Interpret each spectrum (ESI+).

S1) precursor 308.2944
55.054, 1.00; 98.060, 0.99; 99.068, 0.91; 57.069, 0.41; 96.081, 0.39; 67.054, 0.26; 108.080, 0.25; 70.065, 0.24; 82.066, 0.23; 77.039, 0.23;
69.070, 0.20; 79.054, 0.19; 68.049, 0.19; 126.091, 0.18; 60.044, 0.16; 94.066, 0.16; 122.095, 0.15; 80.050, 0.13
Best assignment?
Ion C20H38NO+, likely [M+H]+ of C20H37NO; structure open. Estimated probability 0.79. Eluted at 618 s.
Assigned peaks: 126.091 = C7H12NO+ (loss of C13H26) | 122.095 = C8H12N+ (loss of C12H26O) | 108.080 = C7H10N+ | 98.060 = C5H8NO+ | 96.081 = C6H10N+ | 94.066 = C6H8N+ | 82.066 = C5H8N+ | 80.050 = C5H6N+ | 79.054 = C6H7+ | 77.039 = C6H5+ | 70.065 = C4H8N+ | 69.070 = C5H9+ | 68.049 = C4H6N+ | 67.054 = C5H7+ | 60.044 = C2H6NO+ | 57.069 = C4H9+ | 55.054 = C4H7+

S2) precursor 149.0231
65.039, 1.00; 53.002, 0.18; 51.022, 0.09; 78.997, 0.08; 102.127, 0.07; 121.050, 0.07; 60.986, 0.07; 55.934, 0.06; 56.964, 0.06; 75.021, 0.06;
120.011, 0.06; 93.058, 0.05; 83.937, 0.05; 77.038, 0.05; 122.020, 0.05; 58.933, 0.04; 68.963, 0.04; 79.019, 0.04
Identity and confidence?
Ion formula C8H5O3+; adduct and structure open. Estimated probability 0.98. Eluted at 435 s.
Assigned peaks: 79.019 = C5H3O+ (loss of C3H2O2) | 77.038 = C6H5+ (loss of C2O3) | 65.039 = C5H5+ (loss of C3O3) | 53.002 = C3HO+ (loss of C5H4O2) | 51.022 = C4H3+ (loss of C4H2O3)

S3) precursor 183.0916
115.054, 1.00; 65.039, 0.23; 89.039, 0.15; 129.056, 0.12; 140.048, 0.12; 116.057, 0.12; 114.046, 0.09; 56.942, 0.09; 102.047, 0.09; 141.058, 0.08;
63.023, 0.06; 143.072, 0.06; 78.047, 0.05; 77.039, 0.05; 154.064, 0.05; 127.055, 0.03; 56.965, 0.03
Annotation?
Ion C12H11N2+, likely [M+H]+ of C12H10N2; structure open. Estimated probability 0.96. Eluted at 319 s.
Assigned peaks: 154.064 = C11H8N+ (loss of CH3N) | 129.056 = C9H7N+• | 115.054 = C9H7+ (loss of C3H4N2) | 89.039 = C7H5+ (loss of C5H6N2) | 77.039 = C6H5+ (loss of C6H6N2) | 65.039 = C5H5+ (loss of C7H6N2) | 63.023 = C5H3+ (loss of C7H8N2)

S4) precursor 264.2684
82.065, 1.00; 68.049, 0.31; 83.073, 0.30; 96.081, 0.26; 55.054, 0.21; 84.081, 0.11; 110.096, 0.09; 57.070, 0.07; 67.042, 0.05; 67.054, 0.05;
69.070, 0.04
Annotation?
Ion formula C18H34N+; adduct and structure open. Estimated probability 1.00. Eluted at 658 s.
Assigned peaks: 110.096 = C7H12N+ (loss of C11H22) | 96.081 = C6H10N+ (loss of C12H24) | 84.081 = C5H10N+ (loss of C13H24) | 82.065 = C5H8N+ (loss of C13H26) | 68.049 = C4H6N+ (loss of C14H28) | 67.054 = C5H7+ (loss of C13H27N) | 57.070 = C4H9+ | 55.054 = C4H7+

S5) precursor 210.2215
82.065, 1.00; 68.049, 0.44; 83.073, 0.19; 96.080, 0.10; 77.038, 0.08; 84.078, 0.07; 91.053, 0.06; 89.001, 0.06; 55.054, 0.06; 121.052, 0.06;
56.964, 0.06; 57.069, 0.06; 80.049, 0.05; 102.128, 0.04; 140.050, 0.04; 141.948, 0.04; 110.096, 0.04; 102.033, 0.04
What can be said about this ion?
Ion C14H28N+, likely [M+H]+ of C14H27N; structure open. Estimated probability 0.94. Eluted at 466 s.
Structure candidates for C14H27N [M+H]+, most likely first: 5-decyl-2,3-dihydro-1H-pyrrole, CCCCCCCCCCC1=CCCN1: 0.19 | CCCCCCCCCC1CCN=C1C (in silico): 0.15 | something else: 0.66
Assigned peaks: 102.128 = C6H16N+ (loss of C8H12) | 96.080 = C6H10N+ (loss of C8H18) | 82.065 = C5H8N+ (loss of C9H20) | 68.049 = C4H6N+ (loss of C10H22) | 55.054 = C4H7+ (loss of C10H21N)

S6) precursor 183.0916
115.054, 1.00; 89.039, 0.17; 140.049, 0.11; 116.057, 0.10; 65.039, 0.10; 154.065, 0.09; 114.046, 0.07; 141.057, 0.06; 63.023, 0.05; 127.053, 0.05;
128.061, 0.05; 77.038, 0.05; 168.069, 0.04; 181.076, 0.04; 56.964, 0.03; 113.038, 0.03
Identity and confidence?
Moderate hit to Harman, Cc1nccc2c1[nH]c1ccccc12; C12H10N2 as [M+H]+. The formula is firmer than the structure. Class: Alkaloids and derivatives / Harmala alkaloids. Eluted at 244 s.
Assigned peaks: 154.065 = C11H8N+ (loss of CH3N) | 140.049 = C10H6N+ (loss of C2H5N) | 115.054 = C9H7+ (loss of C3H4N2) | 89.039 = C7H5+ (loss of C5H6N2)

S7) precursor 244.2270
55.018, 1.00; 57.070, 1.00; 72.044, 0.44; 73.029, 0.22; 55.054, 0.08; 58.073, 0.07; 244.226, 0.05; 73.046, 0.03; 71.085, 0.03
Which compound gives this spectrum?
Ion C14H30NO2+, likely [M+H]+ of C14H29NO2; structure open. Estimated probability 0.74. Eluted at 552 s.
Assigned peaks: 244.226 = C14H30NO2+ (precursor) | 73.029 = C3H5O2+ (loss of C11H25N) | 72.044 = C3H6NO+ (loss of C11H24O) | 57.070 = C4H9+ (loss of C10H21NO2) | 55.054 = C4H7+ (loss of C10H23NO2) | 55.018 = C3H3O+ (loss of C11H27NO)

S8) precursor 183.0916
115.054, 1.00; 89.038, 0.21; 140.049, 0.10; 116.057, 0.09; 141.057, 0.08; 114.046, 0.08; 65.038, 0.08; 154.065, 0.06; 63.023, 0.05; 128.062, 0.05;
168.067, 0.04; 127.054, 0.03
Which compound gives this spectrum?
[M+H]+, C12H10N2, Cc1nccc2c1[nH]c1ccccc12, Harman [level 2]. Compound class: Harmala alkaloids. Eluted at 241 s.
Assigned peaks: 154.065 = C11H8N+ (loss of CH3N) | 140.049 = C10H6N+ (loss of C2H5N) | 115.054 = C9H7+ (loss of C3H4N2) | 89.038 = C7H5+ (loss of C5H6N2) | 65.038 = C5H5+ (loss of C7H6N2) | 63.023 = C5H3+ (loss of C7H8N2)

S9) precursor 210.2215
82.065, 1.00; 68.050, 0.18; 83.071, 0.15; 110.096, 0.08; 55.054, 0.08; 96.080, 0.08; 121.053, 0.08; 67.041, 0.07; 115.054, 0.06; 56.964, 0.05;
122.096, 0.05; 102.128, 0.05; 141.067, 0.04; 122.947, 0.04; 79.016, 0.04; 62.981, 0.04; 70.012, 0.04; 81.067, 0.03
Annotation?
Ion C14H28N+, likely [M+H]+ of C14H27N; structure open. Estimated probability 0.93. Eluted at 469 s.
Structure candidates for C14H27N [M+H]+, most likely first: 5-decyl-2,3-dihydro-1H-pyrrole, CCCCCCCCCCC1=CCCN1: 0.19 | CCCCCCCCCC1CCN=C1C (in silico): 0.15 | something else: 0.66
Assigned peaks: 110.096 = C7H12N+ (loss of C7H16) | 102.128 = C6H16N+ (loss of C8H12) | 96.080 = C6H10N+ (loss of C8H18) | 82.065 = C5H8N+ (loss of C9H20) | 68.050 = C4H6N+ (loss of C10H22) | 55.054 = C4H7+ (loss of C10H21N)

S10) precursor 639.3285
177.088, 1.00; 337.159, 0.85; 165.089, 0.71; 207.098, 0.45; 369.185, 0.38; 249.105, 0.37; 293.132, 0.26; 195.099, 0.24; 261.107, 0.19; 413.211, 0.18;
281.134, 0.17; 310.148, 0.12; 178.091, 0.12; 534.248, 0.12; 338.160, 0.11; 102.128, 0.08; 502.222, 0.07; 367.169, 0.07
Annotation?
Unknown. Eluted at 420 s.

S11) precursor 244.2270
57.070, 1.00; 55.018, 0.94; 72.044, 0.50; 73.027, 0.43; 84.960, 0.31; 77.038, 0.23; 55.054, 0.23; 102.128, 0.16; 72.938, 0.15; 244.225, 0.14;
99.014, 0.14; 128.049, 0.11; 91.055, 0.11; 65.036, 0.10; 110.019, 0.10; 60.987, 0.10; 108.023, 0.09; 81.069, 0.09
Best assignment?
Ion formula C14H30NO2+; adduct and structure open. Estimated probability 0.91. Eluted at 555 s.
Assigned peaks: 244.225 = C14H30NO2+ (precursor) | 102.128 = C6H16N+ (loss of C8H14O2) | 81.069 = C6H9+ (loss of C8H21NO2) | 77.038 = C6H5+ (loss of C8H25NO2) | 72.044 = C3H6NO+ (loss of C11H24O) | 57.070 = C4H9+ (loss of C10H21NO2) | 55.054 = C4H7+ (loss of C10H23NO2) | 55.018 = C3H3O+ (loss of C11H27NO)

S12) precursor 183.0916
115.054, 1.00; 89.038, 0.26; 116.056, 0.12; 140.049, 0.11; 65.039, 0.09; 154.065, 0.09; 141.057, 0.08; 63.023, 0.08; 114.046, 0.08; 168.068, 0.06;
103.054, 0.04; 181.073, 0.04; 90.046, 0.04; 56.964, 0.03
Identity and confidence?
Formula C12H10N2, ion [M+H]+. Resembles Harman (Cc1nccc2c1[nH]c1ccccc12) but not peak for peak; possibly an isomer. Eluted at 276 s.
Assigned peaks: 154.065 = C11H8N+ (loss of CH3N) | 140.049 = C10H6N+ (loss of C2H5N) | 115.054 = C9H7+ (loss of C3H4N2) | 89.038 = C7H5+ (loss of C5H6N2) | 65.039 = C5H5+ (loss of C7H6N2) | 63.023 = C5H3+ (loss of C7H8N2)

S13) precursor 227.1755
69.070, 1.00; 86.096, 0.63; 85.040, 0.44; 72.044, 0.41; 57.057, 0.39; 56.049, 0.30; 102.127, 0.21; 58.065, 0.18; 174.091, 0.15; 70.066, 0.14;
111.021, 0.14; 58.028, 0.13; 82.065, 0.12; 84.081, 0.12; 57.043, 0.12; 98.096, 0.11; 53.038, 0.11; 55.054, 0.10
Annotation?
Ion C12H23N2O2+, likely [M+H]+ of C12H22N2O2; structure open. Estimated probability 0.95. Eluted at 297 s.
Assigned peaks: 102.127 = C6H16N+ (loss of C6H7NO2) | 98.096 = C6H12N+ (loss of C6H11NO2) | 86.096 = C5H12N+ (loss of C7H11NO2) | 85.040 = C3H5N2O+ (loss of C9H18O) | 84.081 = C5H10N+ (loss of C7H13NO2) | 82.065 = C5H8N+ (loss of C7H15NO2) | 72.044 = C3H6NO+ (loss of C9H17NO) | 70.066 = C4H8N+ (loss of C8H15NO2) | 69.070 = C5H9+ (loss of C7H14N2O2) | 58.065 = C3H8N+ (loss of C9H15NO2) | 58.028 = C2H4NO+ (loss of C10H19NO) | 56.049 = C3H6N+ (loss of C9H17NO2) | 55.054 = C4H7+ (loss of C8H16N2O2) | 53.038 = C4H5+ (loss of C8H18N2O2)

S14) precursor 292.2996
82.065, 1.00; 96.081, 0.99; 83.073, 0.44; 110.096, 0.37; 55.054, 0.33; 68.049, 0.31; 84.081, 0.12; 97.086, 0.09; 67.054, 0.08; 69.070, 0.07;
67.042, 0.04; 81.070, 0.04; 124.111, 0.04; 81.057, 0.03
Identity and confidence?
Ion C20H38N+, likely [M+H]+ of C20H37N; structure open. Estimated probability 0.95. Eluted at 666 s.
Structure candidates for C20H37N [M+H]+, most likely first: CCCCCCC=CCCCCCCCC1CCN=C1C (in silico): 0.10 | something else: 0.90
Assigned peaks: 124.111 = C8H14N+ (loss of C12H24) | 110.096 = C7H12N+ (loss of C13H26) | 96.081 = C6H10N+ (loss of C14H28) | 84.081 = C5H10N+ | 82.065 = C5H8N+ | 81.070 = C6H9+ | 69.070 = C5H9+ | 68.049 = C4H6N+ | 67.054 = C5H7+ | 55.054 = C4H7+

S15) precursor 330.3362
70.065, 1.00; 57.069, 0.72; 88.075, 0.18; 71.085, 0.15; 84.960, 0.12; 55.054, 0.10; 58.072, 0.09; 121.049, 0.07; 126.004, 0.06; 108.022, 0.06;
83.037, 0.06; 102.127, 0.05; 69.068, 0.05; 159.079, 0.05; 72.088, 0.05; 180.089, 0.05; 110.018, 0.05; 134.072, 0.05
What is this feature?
Ion formula C20H44NO2+; adduct and structure open. Estimated probability 0.97. Eluted at 635 s.
Assigned peaks: 71.085 = C5H11+ | 57.069 = C4H9+ | 55.054 = C4H7+

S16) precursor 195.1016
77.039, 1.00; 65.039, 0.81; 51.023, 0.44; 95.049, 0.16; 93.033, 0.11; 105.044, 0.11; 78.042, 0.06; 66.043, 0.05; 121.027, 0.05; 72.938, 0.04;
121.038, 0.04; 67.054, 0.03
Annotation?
Ion C11H15O3+, likely [M+H]+ of C11H14O3; structure open. Likely class: Benzene and substituted derivatives. Estimated probability 0.99. Eluted at 574 s.
Structure candidates for C11H14O3 [M+H]+, most likely first: Butyl paraben, CCCCOC(=O)c1ccc(O)cc1: 0.36 | Ethyl 4-ethoxybenzoate, CCOC(=O)c1ccc(OCC)cc1: 0.18 | 4-Butoxybenzoic acid, CCCCOc1ccc(C(=O)O)cc1: 0.09 | something else: 0.37
Assigned peaks: 95.049 = C6H7O+ (loss of C5H8O2) | 93.033 = C6H5O+ (loss of C5H10O2) | 77.039 = C6H5+ (loss of C5H10O3) | 65.039 = C5H5+ (loss of C6H10O3) | 51.023 = C4H3+ (loss of C7H12O3)

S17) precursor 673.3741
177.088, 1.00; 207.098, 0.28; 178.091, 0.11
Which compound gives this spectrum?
No confident match or formula. Eluted at 572 s.

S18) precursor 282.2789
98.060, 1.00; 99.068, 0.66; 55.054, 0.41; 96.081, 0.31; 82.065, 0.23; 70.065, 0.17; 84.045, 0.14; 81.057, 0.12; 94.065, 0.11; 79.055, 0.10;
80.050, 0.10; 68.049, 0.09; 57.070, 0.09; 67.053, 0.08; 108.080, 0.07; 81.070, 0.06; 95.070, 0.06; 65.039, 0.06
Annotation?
Ion C18H36NO+, likely [M+H]+ of C18H35NO; structure open. Estimated probability 0.92. Eluted at 593 s.
Assigned peaks: 108.080 = C7H10N+ (loss of C11H26O) | 98.060 = C5H8NO+ (loss of C13H28) | 96.081 = C6H10N+ (loss of C12H26O) | 94.065 = C6H8N+ (loss of C12H28O) | 84.045 = C4H6NO+ (loss of C14H30) | 82.065 = C5H8N+ | 81.070 = C6H9+ | 80.050 = C5H6N+ | 79.055 = C6H7+ | 70.065 = C4H8N+ | 68.049 = C4H6N+ | 67.053 = C5H7+ | 65.039 = C5H5+ | 57.070 = C4H9+ | 55.054 = C4H7+

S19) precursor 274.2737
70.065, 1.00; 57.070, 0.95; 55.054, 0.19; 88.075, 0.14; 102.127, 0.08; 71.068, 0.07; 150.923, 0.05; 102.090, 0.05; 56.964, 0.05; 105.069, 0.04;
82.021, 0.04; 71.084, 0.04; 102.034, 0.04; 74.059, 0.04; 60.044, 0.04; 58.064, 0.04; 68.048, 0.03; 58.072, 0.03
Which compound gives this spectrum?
Ion formula C16H36NO2+; adduct and structure open. Estimated probability 0.98. Eluted at 472 s.
Assigned peaks: 57.070 = C4H9+ | 55.054 = C4H7+

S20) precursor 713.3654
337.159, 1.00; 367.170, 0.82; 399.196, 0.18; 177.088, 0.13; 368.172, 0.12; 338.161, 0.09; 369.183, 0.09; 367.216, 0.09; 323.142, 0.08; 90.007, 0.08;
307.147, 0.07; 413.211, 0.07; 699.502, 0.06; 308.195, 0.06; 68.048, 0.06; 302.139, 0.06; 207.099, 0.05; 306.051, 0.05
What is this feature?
No confident match or formula. Eluted at 562 s.

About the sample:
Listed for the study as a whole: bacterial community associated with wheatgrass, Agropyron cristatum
Instrument: Agilent iFunnel 6550 Q-ToF LC/MS System
Study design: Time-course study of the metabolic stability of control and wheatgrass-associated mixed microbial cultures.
Preparation in this study: Agilent Eclipse C18 column (1.8 um, 2.1x50 mm), water/acetonitrile gradient with 0.1% formic acid, 2-98% in 18 min, 0.4 mL/min; Agilent 6550 Q-ToF, positive mode MS/MS.
Material: mixed microbial culture
Project: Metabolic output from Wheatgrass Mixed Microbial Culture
Tags: stability, MMC
